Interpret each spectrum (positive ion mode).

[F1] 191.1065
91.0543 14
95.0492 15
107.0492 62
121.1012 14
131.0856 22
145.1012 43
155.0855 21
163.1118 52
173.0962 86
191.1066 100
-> Ion formula C12H15O2+; adduct and structure open. (p = 1.00). RT 2.8 min.
Peak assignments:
- 91.0543 = C7H7+ (C5H8O2 lost)
- 95.0492 = C6H7O+ (C6H8O lost)
- 107.0492 = C7H7O+ (C5H8O lost)
- 121.1012 = C9H13+ (C3H2O2 lost)
- 131.0856 = C10H11+ (C2H4O2 lost)
- 145.1012 = C11H13+ (CH2O2 lost)
- 155.0855 = C12H11+ (2 H2O lost)
- 163.1118 = C11H15O+ (CO lost)
- 173.0962 = C12H13O+ (H2O lost)
- 191.1066 = precursor

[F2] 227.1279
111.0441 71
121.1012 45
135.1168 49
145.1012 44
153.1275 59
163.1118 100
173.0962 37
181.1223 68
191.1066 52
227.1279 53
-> Level 3: related to the [M+H]+ ion of Dodecanedioic acid, O=C(O)CCCCCCCCCCC(=O)O, with -H4 (-4.0313 Da). So [M+H]+ of C12H18O4. Treat the relationship as a lead only. RT 2.8 min.
Peak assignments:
- 111.0441 = C6H7O2+ (C6H12O2 lost)
- 121.1012 = C9H13+ (C3H6O4 lost)
- 135.1168 = C10H15+ (C2H4O4 lost)
- 145.1012 = C11H13+ (CH6O4 lost)
- 163.1118 = C11H15O+ (CH2O2 + H2O lost)
- 173.0962 = C12H13O+ (3 H2O lost)
- 181.1223 = C11H17O2+ (CH2O2 lost)
- 191.1066 = C12H15O2+ (2 H2O lost)
- 227.1279 = precursor

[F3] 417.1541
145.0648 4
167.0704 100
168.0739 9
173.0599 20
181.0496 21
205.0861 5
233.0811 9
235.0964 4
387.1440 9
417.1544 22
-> Ion formula C22H25O8+; adduct and structure open. (p = 0.99). RT 2.8 min.
Peak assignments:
- 145.0648 = C10H9O+
- 167.0704 = C9H11O3+
- 173.0599 = C11H9O2+
- 181.0496 = C9H9O4+
- 205.0861 = C12H13O3+
- 233.0811 = C13H13O4+ (C9H12O4 lost)
- 235.0964 = C13H15O4+ (C9H10O4 lost)
- 387.1440 = C21H23O7+ (CH2O lost)
- 417.1544 = precursor
Chance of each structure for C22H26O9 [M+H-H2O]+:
- 0.34 Ciwujiatone, COc1cc(C(=O)C2COC(c3cc(OC)c(O)c(OC)c3)C2CO)cc(OC)c1O
- 0.66 something else

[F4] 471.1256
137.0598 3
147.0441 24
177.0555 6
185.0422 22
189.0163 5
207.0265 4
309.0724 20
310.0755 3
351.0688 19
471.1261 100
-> Ion C22H24NaO10+, likely [M+Na]+ of C22H24O10; structure open. Class: Flavonoids. (p = 0.99). RT 2.8 min.
Peak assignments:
- 137.0598 = C8H9O2+
- 147.0441 = C9H7O2+
- 177.0555 = C10H9O3+
- 185.0422 = C6H10NaO5+
- 189.0163 = C8H6NaO4+
- 207.0265 = C8H8NaO5+
- 309.0724 = C16H14NaO5+ (C6H10O5 lost)
- 351.0688 = C14H16NaO9+ (C8H8O lost)
- 471.1261 = precursor
Chance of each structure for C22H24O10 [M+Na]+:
- 0.30 Sakuranin, COc1cc2c(c(OC3OC(CO)C(O)C(O)C3O)c1)C(=O)CC(c1ccc(O)cc1)O2
- 0.07 COc1cc(O)c(C(=O)C=Cc2ccc(O)cc2)c(OC2OC(CO)C(O)C(O)C2O)c1
- 0.06 COc1cc(OC2OC(CO)C(O)C(O)C2O)cc(O)c1C(=O)C=Cc1ccc(O)cc1
- 0.57 something else

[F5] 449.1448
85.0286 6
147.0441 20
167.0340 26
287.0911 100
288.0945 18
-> Ion C22H25O10+, likely [M+H]+ of C22H24O10; structure open. Class: Flavonoids. (p = 1.00). RT 2.8 min.
Peak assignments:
- 85.0286 = C4H5O2+
- 147.0441 = C9H7O2+
- 167.0340 = C8H7O4+
- 287.0911 = C16H15O5+ (C6H10O5 lost)
Chance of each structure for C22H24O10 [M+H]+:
- 0.22 Sakuranin, COc1cc2c(c(OC3OC(CO)C(O)C(O)C3O)c1)C(=O)CC(c1ccc(O)cc1)O2
- 0.12 COc1cc(O)c2c(c1)OC(c1ccc(OC3OC(CO)C(O)C(O)C3O)cc1)CC2=O
- 0.66 something else

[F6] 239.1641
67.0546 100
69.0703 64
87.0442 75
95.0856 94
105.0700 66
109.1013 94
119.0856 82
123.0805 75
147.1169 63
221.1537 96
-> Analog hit: 1-methyl-4-(6-methylhept-5-en-2-yl)-2,3-dioxabicyclo[2.2.2]oct-5-ene | CC(C)=CCCC(C)C12C=CC(C)(CC1)OO2 | [M+H]+ | delta +1.9793 | +O -CH2. Formula C14H22O3, [M+H]+. The scaffold is a hypothesis. RT 2.9 min.
Peak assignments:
- 67.0546 = C5H7+ (C9H16O3 lost)
- 69.0703 = C5H9+ (C9H14O3 lost)
- 87.0442 = C4H7O2+ (C10H16O lost)
- 95.0856 = C7H11+ (C7H12O3 lost)
- 105.0700 = C8H9+ (C6H14O3 lost)
- 109.1013 = C8H13+ (C6H10O3 lost)
- 119.0856 = C9H11+ (C5H12O3 lost)
- 123.0805 = C8H11O+ (C6H12O2 lost)
- 147.1169 = C11H15+ (C3H8O3 lost)
- 221.1537 = C14H21O2+ (H2O lost)

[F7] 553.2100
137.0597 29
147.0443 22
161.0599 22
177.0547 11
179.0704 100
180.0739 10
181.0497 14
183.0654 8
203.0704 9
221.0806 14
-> Ion formula C30H33O10+; adduct and structure open. (p = 0.98). RT 2.9 min.
Peak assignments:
- 137.0597 = C8H9O2+
- 147.0443 = C9H7O2+
- 161.0599 = C10H9O2+
- 177.0547 = C10H9O3+
- 179.0704 = C10H11O3+
- 181.0497 = C9H9O4+
- 183.0654 = C9H11O4+
- 203.0704 = C12H11O3+
- 221.0806 = C12H13O4+

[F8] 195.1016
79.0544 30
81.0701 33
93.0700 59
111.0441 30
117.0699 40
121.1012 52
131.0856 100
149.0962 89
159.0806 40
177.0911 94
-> Ion formula C11H15O3+; adduct and structure open. (p = 1.00). RT 2.9 min.
Peak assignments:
- 79.0544 = C6H7+ (C5H8O3 lost)
- 81.0701 = C6H9+ (C5H6O3 lost)
- 93.0700 = C7H9+ (C4H6O3 lost)
- 111.0441 = C6H7O2+ (C5H8O lost)
- 117.0699 = C9H9+ (C2H6O3 lost)
- 121.1012 = C9H13+ (C2H2O3 lost)
- 131.0856 = C10H11+ (CH2O2 + H2O lost)
- 149.0962 = C10H13O+ (CH2O2 lost)
- 159.0806 = C11H11O+ (2 H2O lost)
- 177.0911 = C11H13O2+ (H2O lost)

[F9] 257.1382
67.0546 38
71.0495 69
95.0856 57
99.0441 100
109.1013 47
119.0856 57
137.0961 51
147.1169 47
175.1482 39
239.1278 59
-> Ion C13H21O5+, likely [M+H]+ of C13H20O5; structure open. (p = 0.71). RT 2.9 min.
Peak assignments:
- 67.0546 = C5H7+ (C8H14O5 lost)
- 71.0495 = C4H7O+ (C9H14O4 lost)
- 95.0856 = C7H11+ (C6H10O5 lost)
- 99.0441 = C5H7O2+ (C8H14O3 lost)
- 109.1013 = C8H13+ (C5H8O5 lost)
- 119.0856 = C9H11+ (C4H10O5 lost)
- 137.0961 = C9H13O+ (C4H8O4 lost)
- 147.1169 = C11H15+ (C2H6O5 lost)
- 239.1278 = C13H19O4+ (H2O lost)

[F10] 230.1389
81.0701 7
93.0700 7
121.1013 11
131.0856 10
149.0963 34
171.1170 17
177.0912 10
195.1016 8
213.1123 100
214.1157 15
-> Ion formula C11H20NO4+; adduct and structure open. (p = 0.99). RT 2.9 min.
Peak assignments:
- 81.0701 = C6H9+ (C5H11NO4 lost)
- 93.0700 = C7H9+ (C4H11NO4 lost)
- 121.1013 = C9H13+ (C2H7NO4 lost)
- 131.0856 = C10H11+ (CH9NO4 lost)
- 149.0963 = C10H13O+ (CH7NO3 lost)
- 177.0912 = C11H13O2+ (2 H2O + NH3 lost)
- 195.1016 = C11H15O3+ (H2O + NH3 lost)
- 213.1123 = C11H17O4+ (NH3 lost)

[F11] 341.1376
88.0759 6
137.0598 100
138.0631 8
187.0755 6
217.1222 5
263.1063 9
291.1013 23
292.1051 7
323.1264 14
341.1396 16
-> Ion formula C20H21O5+; adduct and structure open. (p = 1.00). RT 2.9 min.
Peak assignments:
- 137.0598 = C8H9O2+
- 187.0755 = C12H11O2+ (C8H10O3 lost)
- 217.1222 = C14H17O2+ (C6H4O3 lost)
- 263.1063 = C18H15O2+ (C2H6O3 lost)
- 291.1013 = C19H15O3+ (CH6O2 lost)
- 323.1264 = C20H19O4+ (H2O lost)
- 341.1396 = precursor
Chance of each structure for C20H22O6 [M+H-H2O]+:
- 0.34 pinoresinol, COc1cc(C2OCC3C(c4ccc(O)c(OC)c4)OCC23)ccc1O
- 0.03 Dehydrodiconiferyl alcohol, COc1cc(C2Oc3c(OC)cc(C=CCO)cc3C2CO)ccc1O
- 0.63 something else

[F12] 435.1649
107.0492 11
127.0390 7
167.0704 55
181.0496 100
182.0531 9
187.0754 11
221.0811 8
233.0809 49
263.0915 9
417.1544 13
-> Ion C22H27O9+, likely [M+H]+ of C22H26O9; structure open. Class: Furanoid lignans. (p = 0.98). RT 2.9 min.
Peak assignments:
- 107.0492 = C7H7O+
- 127.0390 = C6H7O3+
- 167.0704 = C9H11O3+
- 181.0496 = C9H9O4+
- 187.0754 = C12H11O2+
- 221.0811 = C12H13O4+
- 233.0809 = C13H13O4+
- 263.0915 = C14H15O5+ (C8H12O4 lost)
- 417.1544 = C22H25O8+ (H2O lost)
Chance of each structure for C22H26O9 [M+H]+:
- 0.45 Ciwujiatone, COc1cc(C(=O)C2COC(c3cc(OC)c(O)c(OC)c3)C2CO)cc(OC)c1O
- 0.03 COc1cc(C2OCC3C2COC3(O)c2cc(OC)c(O)c(OC)c2)cc(OC)c1O (in silico)
- 0.52 something else

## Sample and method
Acquired on: Q Exactive
Preparation in this study: Fecal pellets (50 mg) extracted with 50% MeOH, bead homogenized, lyophilized, resuspended in 50% MeOH; Vanquish UHPLC Kinetex C18, Q Exactive, positive mode, MS/MS.
This injection: run type: medium control; material: bedding
Title: ONR RatStudy
Tags: Sleep Deprivation
